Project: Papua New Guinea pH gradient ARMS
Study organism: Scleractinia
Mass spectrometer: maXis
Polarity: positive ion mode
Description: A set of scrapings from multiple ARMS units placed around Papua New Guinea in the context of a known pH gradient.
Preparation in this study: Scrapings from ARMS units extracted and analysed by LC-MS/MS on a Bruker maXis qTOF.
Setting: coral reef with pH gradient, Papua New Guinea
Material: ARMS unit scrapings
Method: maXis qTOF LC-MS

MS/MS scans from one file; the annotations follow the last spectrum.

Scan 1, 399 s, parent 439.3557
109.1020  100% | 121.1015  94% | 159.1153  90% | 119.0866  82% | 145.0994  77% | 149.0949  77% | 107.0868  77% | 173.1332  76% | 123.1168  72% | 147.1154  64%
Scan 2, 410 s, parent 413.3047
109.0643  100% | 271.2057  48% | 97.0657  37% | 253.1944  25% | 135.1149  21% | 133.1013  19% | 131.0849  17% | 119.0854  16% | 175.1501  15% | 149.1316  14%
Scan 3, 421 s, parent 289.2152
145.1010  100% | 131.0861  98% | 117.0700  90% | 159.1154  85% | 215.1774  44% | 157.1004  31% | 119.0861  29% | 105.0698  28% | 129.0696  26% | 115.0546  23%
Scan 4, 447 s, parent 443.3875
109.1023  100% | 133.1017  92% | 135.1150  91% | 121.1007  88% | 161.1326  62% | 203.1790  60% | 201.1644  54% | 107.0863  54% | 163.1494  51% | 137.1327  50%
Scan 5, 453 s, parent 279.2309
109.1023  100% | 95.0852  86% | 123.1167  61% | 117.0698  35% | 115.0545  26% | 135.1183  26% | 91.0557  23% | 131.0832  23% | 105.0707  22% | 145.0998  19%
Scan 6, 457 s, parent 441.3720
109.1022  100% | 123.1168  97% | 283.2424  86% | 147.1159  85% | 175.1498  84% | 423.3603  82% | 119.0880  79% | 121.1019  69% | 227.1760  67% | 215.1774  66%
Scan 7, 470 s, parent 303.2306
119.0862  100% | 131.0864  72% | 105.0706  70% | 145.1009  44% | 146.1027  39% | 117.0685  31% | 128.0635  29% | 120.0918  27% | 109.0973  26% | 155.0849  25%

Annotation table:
1 (439.3557): Ion formula C30H47O2+; adduct and structure open.
Fragment ions: 173.1332 C13H17+ | 159.1153 C12H15+ | 149.0949 C10H13O+ | 147.1154 C11H15+ | 145.0994 C11H13+ | 123.1168 C9H15+ | 121.1015 C9H13+ | 119.0866 C9H11+ | 109.1020 C8H13+ | 107.0868 C8H11+
2 (413.3047): C27H41O3+; most likely C27H40O3 as [M+H]+. No structure assigned. Likely class: Steroids and steroid derivatives.
Structure candidates for C27H40O3 [M+H]+, most likely first: CC1CCC(C(C)C2CCC3C4CCC5=CC(=O)CCC5(C)C4CCC23C)OC1=O (42%) | CC(CCCC(C)C1C=CC2C3CCC4=CC(=O)CCC4(C)C3CCC12C)C(=O)O (8%) | Testosterone cypionate, CC12CCC(=O)C=C1CCC1C2CCC2(C)C(OC(=O)CCC3CCCC3)CCC12 (6%) | CC(C=CC(=O)C(C)(C)O)C1CCC2C3CC=C4CC(=O)CCC4(C)C3CCC12C (in silico) (3%) | not listed (41%)
Fragment ions: 271.2057 C19H27O+ | 253.1944 C19H25+ | 149.1316 C11H17+ | 135.1149 C10H15+ | 133.1013 C10H13+ | 131.0849 C10H11+ | 119.0854 C9H11+ | 109.0643 C7H9O+ | 97.0657 C6H9O+
3 (289.2152): Ion formula C19H29O2+; adduct and structure open.
Fragment ions: 215.1774 C16H23+ | 159.1154 C12H15+ | 157.1004 C12H13+ | 145.1010 C11H13+ | 131.0861 C10H11+ | 129.0696 C10H9+ | 119.0861 C9H11+ | 117.0700 C9H9+ | 115.0546 C9H7+ | 105.0698 C8H9+
4 (443.3875): Ion formula C30H51O2+; adduct and structure open.
Fragment ions: 203.1790 C15H23+ | 201.1644 C15H21+ | 163.1494 C12H19+ | 161.1326 C12H17+ | 137.1327 C10H17+ | 135.1150 C10H15+ | 133.1017 C10H13+ | 121.1007 C9H13+ | 109.1023 C8H13+ | 107.0863 C8H11+
5 (279.2309): Ion formula C18H31O2+; adduct and structure open.
Fragment ions: 145.0998 C11H13+ | 135.1183 C10H15+ | 123.1167 C9H15+ | 117.0698 C9H9+ | 115.0545 C9H7+ | 109.1023 C8H13+ | 105.0707 C8H9+ | 95.0852 C7H11+ | 91.0557 C7H7+
6 (441.3720): Ion formula C30H49O2+; adduct and structure open.
Fragment ions: 423.3603 C30H47O+ | 283.2424 C21H31+ | 215.1774 C16H23+ | 147.1159 C11H15+ | 123.1168 C9H15+ | 121.1019 C9H13+ | 109.1022 C8H13+
7 (303.2306): Ion formula C20H31O2+; adduct and structure open.
Fragment ions: 155.0849 C12H11+ | 145.1009 C11H13+ | 131.0864 C10H11+ | 119.0862 C9H11+ | 117.0685 C9H9+ | 105.0706 C8H9+
